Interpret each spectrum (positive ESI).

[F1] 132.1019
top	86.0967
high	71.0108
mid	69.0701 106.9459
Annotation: Likely formula C6H13NO2 ([M+H]+, ion C6H14NO2+). Likely class: Carboxylic acids and derivatives. (p = 0.98).
Peaks:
  69.0701 C5H9+ loss of CH5NO2
  86.0967 C5H12N+ loss of CH2O2
Possible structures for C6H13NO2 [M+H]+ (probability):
  30% Isoleucine, CCC(C)C(N)C(=O)O
  12% Leucine, CC(C)CC(N)C(=O)O
  8% Norleucine, CCCCC(N)C(=O)O
  50% other

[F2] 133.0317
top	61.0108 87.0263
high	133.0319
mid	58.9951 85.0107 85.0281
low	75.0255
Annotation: Likely formula C5H8O2S ([M+H]+, ion C5H9O2S+). Likely class: Lactones. (p = 0.93).
Peaks:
  58.9951 C2H3S+ loss of C3H6O2
  61.0108 C2H5S+ loss of C3H4O2
  85.0107 C4H5S+ loss of CH4O2
  85.0281 C4H5O2+ loss of CH4S
  87.0263 C4H7S+ loss of CH2O2
  133.0319 precursor
Possible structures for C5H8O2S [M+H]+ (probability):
  42% 3-methylsulfanyloxolan-2-one, CSC1CCOC1=O
  58% other

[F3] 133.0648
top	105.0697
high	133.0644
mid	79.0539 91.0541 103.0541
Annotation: Ion formula C9H9O+; adduct and structure open. (p = 1.00).
Peaks:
  79.0539 C6H7+ loss of C3H2O
  91.0541 C7H7+ loss of C2H2O
  103.0541 C8H7+ loss of CH2O
  105.0697 C8H9+ loss of CO
  133.0644 precursor

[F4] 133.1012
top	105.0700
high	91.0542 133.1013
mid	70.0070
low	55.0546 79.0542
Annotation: Ion formula C10H13+; adduct and structure open. (p = 1.00).
Peaks:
  91.0542 C7H7+ loss of C3H6
  105.0700 C8H9+ loss of C2H4
  133.1013 precursor

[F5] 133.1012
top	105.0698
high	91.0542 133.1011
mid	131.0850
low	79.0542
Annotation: Ion formula C10H13+; adduct and structure open. (p = 1.00).
Peaks:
  91.0542 C7H7+ loss of C3H6
  105.0698 C8H9+ loss of C2H4
  133.1011 precursor

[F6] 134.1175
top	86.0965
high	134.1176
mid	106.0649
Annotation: Ion formula C6H16NO2+; adduct and structure open. (p = 0.99).
Peaks:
  86.0965 C5H12N+ loss of CH4O2
  134.1176 precursor

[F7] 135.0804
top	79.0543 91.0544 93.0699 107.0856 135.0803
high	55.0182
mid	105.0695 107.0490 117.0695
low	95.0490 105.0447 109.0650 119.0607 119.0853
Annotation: Ion formula C9H11O+; adduct and structure open. (p = 1.00).
Peaks:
  55.0182 C3H3O+ loss of C6H8
  79.0543 C6H7+ loss of C3H4O
  91.0544 C7H7+ loss of C2H4O
  93.0699 C7H9+ loss of C2H2O
  105.0695 C8H9+ loss of CH2O
  107.0490 C7H7O+ loss of C2H4
  107.0856 C8H11+ loss of CO
  117.0695 C9H9+ loss of H2O
  135.0803 precursor

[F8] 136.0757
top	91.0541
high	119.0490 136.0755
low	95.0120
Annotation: Ion formula C8H10NO+; adduct and structure open. (p = 0.98).
Peaks:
  91.0541 C7H7+ loss of CH3NO
  119.0490 C8H7O+ loss of NH3
  136.0755 precursor

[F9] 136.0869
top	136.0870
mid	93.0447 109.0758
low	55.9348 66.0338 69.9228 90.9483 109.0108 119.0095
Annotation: Likely formula C7H9N3 ([M+H]+, ion C7H10N3+). (p = 0.91).
Peaks:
  66.0338 C4H4N+ loss of C3H6N2
  93.0447 C5H5N2+ loss of C2H5N
  109.0758 C6H9N2+ loss of HCN
  136.0870 precursor

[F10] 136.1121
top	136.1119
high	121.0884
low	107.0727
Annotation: Ion formula C9H14N+; adduct and structure open. (p = 1.00).
Peaks:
  121.0884 C8H11N+•
  136.1119 precursor

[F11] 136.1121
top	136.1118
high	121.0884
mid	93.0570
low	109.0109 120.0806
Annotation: Ion formula C9H14N+; adduct and structure open. (p = 1.00).
Peaks:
  93.0570 C6H7N+•
  120.0806 C8H10N+ loss of CH4
  121.0884 C8H11N+•
  136.1118 precursor

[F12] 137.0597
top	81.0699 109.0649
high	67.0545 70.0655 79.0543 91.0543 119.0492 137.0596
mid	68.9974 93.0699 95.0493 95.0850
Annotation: Formula only (level 4): ion C8H9O2+; adduct uncertain.
Peaks:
  67.0545 C5H7+ loss of C3H2O2
  68.9974 C3HO2+ loss of C5H8
  79.0543 C6H7+ loss of C2H2O2
  81.0699 C6H9+ loss of C2O2
  91.0543 C7H7+ loss of CH2O2
  93.0699 C7H9+ loss of CO2
  95.0493 C6H7O+ loss of C2H2O
  109.0649 C7H9O+ loss of CO
  119.0492 C8H7O+ loss of H2O
  137.0596 precursor

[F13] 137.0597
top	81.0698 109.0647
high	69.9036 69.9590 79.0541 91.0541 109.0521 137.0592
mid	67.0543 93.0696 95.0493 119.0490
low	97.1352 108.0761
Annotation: Ion formula C8H9O2+; adduct and structure open. (p = 1.00).
Peaks:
  67.0543 C5H7+ loss of C3H2O2
  79.0541 C6H7+ loss of C2H2O2
  81.0698 C6H9+ loss of C2O2
  91.0541 C7H7+ loss of CH2O2
  93.0696 C7H9+ loss of CO2
  95.0493 C6H7O+ loss of C2H2O
  109.0647 C7H9O+ loss of CO
  119.0490 C8H7O+ loss of H2O
  137.0592 precursor

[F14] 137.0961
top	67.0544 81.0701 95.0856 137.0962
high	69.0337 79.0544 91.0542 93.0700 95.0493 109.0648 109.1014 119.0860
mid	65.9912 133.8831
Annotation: Ion formula C9H13O+; adduct and structure open. (p = 1.00).
Peaks:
  67.0544 C5H7+ loss of C4H6O
  69.0337 C4H5O+ loss of C5H8
  79.0544 C6H7+ loss of C3H6O
  81.0701 C6H9+ loss of C3H4O
  91.0542 C7H7+ loss of C2H6O
  93.0700 C7H9+ loss of C2H4O
  95.0493 C6H7O+ loss of C3H6
  95.0856 C7H11+ loss of C2H2O
  109.0648 C7H9O+ loss of C2H4
  109.1014 C8H13+ loss of CO
  119.0860 C9H11+ loss of H2O
  137.0962 precursor

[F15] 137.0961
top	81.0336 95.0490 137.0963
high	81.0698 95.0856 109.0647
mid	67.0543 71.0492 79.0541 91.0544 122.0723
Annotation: Ion formula C9H13O+; adduct and structure open. (p = 0.99).
Peaks:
  67.0543 C5H7+ loss of C4H6O
  71.0492 C4H7O+ loss of C5H6
  79.0541 C6H7+ loss of C3H6O
  81.0336 C5H5O+ loss of C4H8
  81.0698 C6H9+ loss of C3H4O
  91.0544 C7H7+ loss of C2H6O
  95.0490 C6H7O+ loss of C3H6
  95.0856 C7H11+ loss of C2H2O
  109.0647 C7H9O+ loss of C2H4
  137.0963 precursor

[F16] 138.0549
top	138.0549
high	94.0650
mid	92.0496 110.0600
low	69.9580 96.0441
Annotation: Ion formula C7H8NO2+; adduct and structure open. Likely class: Pyridines and derivatives. (p = 1.00).
Peaks:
  92.0496 C6H6N+ loss of CH2O2
  94.0650 C6H8N+ loss of CO2
  96.0441 C5H6NO+ loss of C2H2O
  110.0600 C6H8NO+ loss of CO
  138.0549 precursor

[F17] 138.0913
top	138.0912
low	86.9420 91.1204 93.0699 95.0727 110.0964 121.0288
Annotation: Likely formula C8H11NO ([M+H]+, ion C8H12NO+). (p = 0.93).
Peaks:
  93.0699 C7H9+ loss of CH3NO
  110.0964 C7H12N+ loss of CO
  138.0912 precursor
Possible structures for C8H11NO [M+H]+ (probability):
  44% 2-(4-aminophenyl)ethanol, Nc1ccc(CCO)cc1
  56% other

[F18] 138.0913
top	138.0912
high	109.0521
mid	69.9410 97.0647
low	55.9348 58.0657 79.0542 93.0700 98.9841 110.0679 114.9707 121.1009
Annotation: Likely formula C8H11NO ([M+H]+, ion C8H12NO+). (p = 0.95).
Peaks:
  79.0542 C6H7+ loss of C2H5NO
  93.0700 C7H9+ loss of CH3NO
  97.0647 C6H9O+ loss of C2H3N
  109.0521 C6H7NO+•
  138.0912 precursor
Possible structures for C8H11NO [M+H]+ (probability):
  13% 4-methoxybicyclo[4.1.0]hepta-2,4-dien-1-amine, COC1=CC2CC2(N)C=C1
  8% 3-ethoxy-4-methyl-1H-pyridine, CCOC1=CNC=C=C1C
  5% p-phenetidine, CCOc1ccc(N)cc1
  74% other

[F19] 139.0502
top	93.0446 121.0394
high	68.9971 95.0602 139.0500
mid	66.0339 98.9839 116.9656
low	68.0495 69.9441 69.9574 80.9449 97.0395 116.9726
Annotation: [M+H]+, C6H6N2O2, C(=CC(=O)O)c1cnc[nH]1, Urocanic acid [level 2]. (Organoheterocyclic compounds > Azoles). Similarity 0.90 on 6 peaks.
Peaks:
  66.0339 C4H4N+ loss of C2H3NO2
  68.0495 C4H6N+ loss of C2HNO2
  93.0446 C5H5N2+ loss of CH2O2
  95.0602 C5H7N2+ loss of CO2
  97.0395 C4H5N2O+ loss of C2H2O
  121.0394 C6H5N2O+ loss of H2O
  139.0500 precursor

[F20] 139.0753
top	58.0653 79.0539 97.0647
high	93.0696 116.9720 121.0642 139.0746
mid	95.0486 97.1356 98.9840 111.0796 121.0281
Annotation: Ion formula C8H11O2+; adduct and structure open. (p = 1.00).
Peaks:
  79.0539 C6H7+ loss of C2H4O2
  93.0696 C7H9+ loss of CH2O2
  95.0486 C6H7O+ loss of C2H4O
  97.0647 C6H9O+ loss of C2H2O
  111.0796 C7H11O+ loss of CO
  121.0642 C8H9O+ loss of H2O
  139.0746 precursor

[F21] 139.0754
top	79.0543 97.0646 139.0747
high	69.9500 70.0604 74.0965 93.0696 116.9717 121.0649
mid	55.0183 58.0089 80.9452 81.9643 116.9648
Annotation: Ion formula C8H11O2+; adduct and structure open. (p = 1.00).
Peaks:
  55.0183 C3H3O+ loss of C5H8O
  79.0543 C6H7+ loss of C2H4O2
  93.0696 C7H9+ loss of CH2O2
  97.0646 C6H9O+ loss of C2H2O
  121.0649 C8H9O+ loss of H2O
  139.0747 precursor
Possible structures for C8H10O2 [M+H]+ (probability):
  25% 3-Acetyl-2,5-dimethylfuran, CC(=O)c1cc(C)oc1C
  4% 3-prop-2-enylidenepentane-2,4-dione, C=CC=C(C(C)=O)C(C)=O
  4% 1-(5-methylfuran-2-yl)propan-2-one, CC(=O)Cc1ccc(C)o1
  3% [(1Z,3Z)-hexa-1,3,5-trienyl] acetate, C=CC=CC=COC(C)=O
  64% other

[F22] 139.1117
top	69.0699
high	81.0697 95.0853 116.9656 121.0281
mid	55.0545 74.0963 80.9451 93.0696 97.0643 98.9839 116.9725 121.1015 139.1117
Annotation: Ion formula C9H15O+; adduct and structure open. (p = 0.99).
Peaks:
  55.0545 C4H7+ loss of C5H8O
  69.0699 C5H9+ loss of C4H6O
  81.0697 C6H9+ loss of C3H6O
  93.0696 C7H9+ loss of C2H6O
  95.0853 C7H11+ loss of C2H4O
  97.0643 C6H9O+ loss of C3H6
  121.1015 C9H13+ loss of H2O
  139.1117 precursor

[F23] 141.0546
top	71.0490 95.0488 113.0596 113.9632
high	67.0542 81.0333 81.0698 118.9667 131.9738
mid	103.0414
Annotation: Ion formula C7H9O3+; adduct and structure open. (p = 0.93).
Peaks:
  67.0542 C5H7+ loss of C2H2O3
  71.0490 C4H7O+ loss of C3H2O2
  81.0333 C5H5O+ loss of C2H4O2
  95.0488 C6H7O+ loss of CH2O2
  113.0596 C6H9O2+ loss of CO

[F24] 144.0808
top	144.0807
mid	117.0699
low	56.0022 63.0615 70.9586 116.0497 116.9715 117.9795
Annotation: Ion formula C10H10N+; adduct and structure open. (p = 1.00).
Peaks:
  116.0497 C8H6N+ loss of C2H4
  117.0699 C9H9+ loss of HCN
  144.0807 precursor

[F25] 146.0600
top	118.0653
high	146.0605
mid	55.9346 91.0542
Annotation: Ion formula C9H8NO+; adduct and structure open. (p = 1.00).
Peaks:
  91.0542 C7H7+ loss of C2HNO
  118.0653 C8H8N+ loss of CO
  146.0605 precursor

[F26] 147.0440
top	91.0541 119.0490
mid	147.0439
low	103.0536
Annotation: Ion formula C9H7O2+; adduct and structure open. (p = 1.00).
Peaks:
  91.0541 C7H7+ loss of C2O2
  119.0490 C8H7O+ loss of CO
  147.0439 precursor

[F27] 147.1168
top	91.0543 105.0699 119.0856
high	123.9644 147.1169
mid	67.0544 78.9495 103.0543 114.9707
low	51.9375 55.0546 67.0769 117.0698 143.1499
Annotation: Ion formula C11H15+; adduct and structure open. (p = 1.00).
Peaks:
  67.0544 C5H7+ loss of C6H8
  91.0543 C7H7+ loss of C4H8
  103.0543 C8H7+ loss of C3H8
  105.0699 C8H9+ loss of C3H6
  119.0856 C9H11+ loss of C2H4
  147.1169 precursor

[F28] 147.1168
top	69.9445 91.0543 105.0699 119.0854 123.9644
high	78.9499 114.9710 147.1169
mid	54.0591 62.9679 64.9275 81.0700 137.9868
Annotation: Ion formula C11H15+; adduct and structure open. (p = 0.91).
Peaks:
  81.0700 C6H9+ loss of C5H6
  91.0543 C7H7+ loss of C4H8
  105.0699 C8H9+ loss of C3H6
  119.0854 C9H11+ loss of C2H4
  147.1169 precursor

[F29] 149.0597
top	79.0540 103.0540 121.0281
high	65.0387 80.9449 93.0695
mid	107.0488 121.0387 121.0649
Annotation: Ion formula C9H9O2+; adduct and structure open. (p = 1.00).
Peaks:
  65.0387 C5H5+ loss of C4H4O2
  79.0540 C6H7+ loss of C3H2O2
  93.0695 C7H9+ loss of C2O2
  103.0540 C8H7+ loss of CH2O2
  107.0488 C7H7O+ loss of C2H2O
  121.0281 C7H5O2+ loss of C2H4
  121.0649 C8H9O+ loss of CO

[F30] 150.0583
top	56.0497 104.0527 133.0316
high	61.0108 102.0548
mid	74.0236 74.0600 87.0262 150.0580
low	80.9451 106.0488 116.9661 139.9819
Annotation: Neutral formula C5H11NO2S ([M+H]+); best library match Methionine, SMILES CSCCC(N)C(=O)O. Belongs to Organic acids and derivatives > Carboxylic acids and derivatives. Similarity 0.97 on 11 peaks.
Peaks:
  56.0497 C3H6N+ loss of C2H6O2S
  61.0108 C2H5S+ loss of C3H7NO2
  74.0236 C2H4NO2+ loss of C3H8S
  74.0600 C3H8NO+ loss of C2H4OS
  87.0262 C4H7S+ loss of CH5NO2
  102.0548 C4H8NO2+ loss of CH4S
  104.0527 C4H10NS+ loss of CH2O2
  133.0316 C5H9O2S+ loss of NH3
  150.0580 precursor

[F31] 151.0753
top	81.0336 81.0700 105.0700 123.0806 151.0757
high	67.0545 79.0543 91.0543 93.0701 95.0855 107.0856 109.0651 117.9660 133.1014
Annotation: Ion formula C9H11O2+; adduct and structure open. (p = 1.00).
Peaks:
  67.0545 C5H7+ loss of C4H4O2
  79.0543 C6H7+ loss of C3H4O2
  81.0336 C5H5O+ loss of C4H6O
  81.0700 C6H9+ loss of C3H2O2
  91.0543 C7H7+ loss of C2H4O2
  93.0701 C7H9+ loss of C2H2O2
  95.0855 C7H11+ loss of C2O2
  105.0700 C8H9+ loss of CH2O2
  107.0856 C8H11+ loss of CO2
  109.0651 C7H9O+ loss of C2H2O
  123.0806 C8H11O+ loss of CO
  151.0757 precursor

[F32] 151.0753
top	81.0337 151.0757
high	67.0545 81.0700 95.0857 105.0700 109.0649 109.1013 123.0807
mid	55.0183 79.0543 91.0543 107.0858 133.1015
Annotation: Ion formula C9H11O2+; adduct and structure open. (p = 1.00).
Peaks:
  55.0183 C3H3O+ loss of C6H8O
  67.0545 C5H7+ loss of C4H4O2
  79.0543 C6H7+ loss of C3H4O2
  81.0337 C5H5O+ loss of C4H6O
  81.0700 C6H9+ loss of C3H2O2
  91.0543 C7H7+ loss of C2H4O2
  95.0857 C7H11+ loss of C2O2
  105.0700 C8H9+ loss of CH2O2
  107.0858 C8H11+ loss of CO2
  109.0649 C7H9O+ loss of C2H2O
  123.0807 C8H11O+ loss of CO
  151.0757 precursor

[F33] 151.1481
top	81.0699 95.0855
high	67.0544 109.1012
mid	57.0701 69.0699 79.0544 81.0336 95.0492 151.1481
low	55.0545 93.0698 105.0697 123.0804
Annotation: Ion formula C11H19+; adduct and structure open. (p = 1.00).
Peaks:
  57.0701 C4H9+ loss of C7H10
  67.0544 C5H7+ loss of C6H12
  69.0699 C5H9+ loss of C6H10
  79.0544 C6H7+ loss of C5H12
  81.0699 C6H9+ loss of C5H10
  95.0855 C7H11+ loss of C4H8
  109.1012 C8H13+ loss of C3H6
  151.1481 precursor
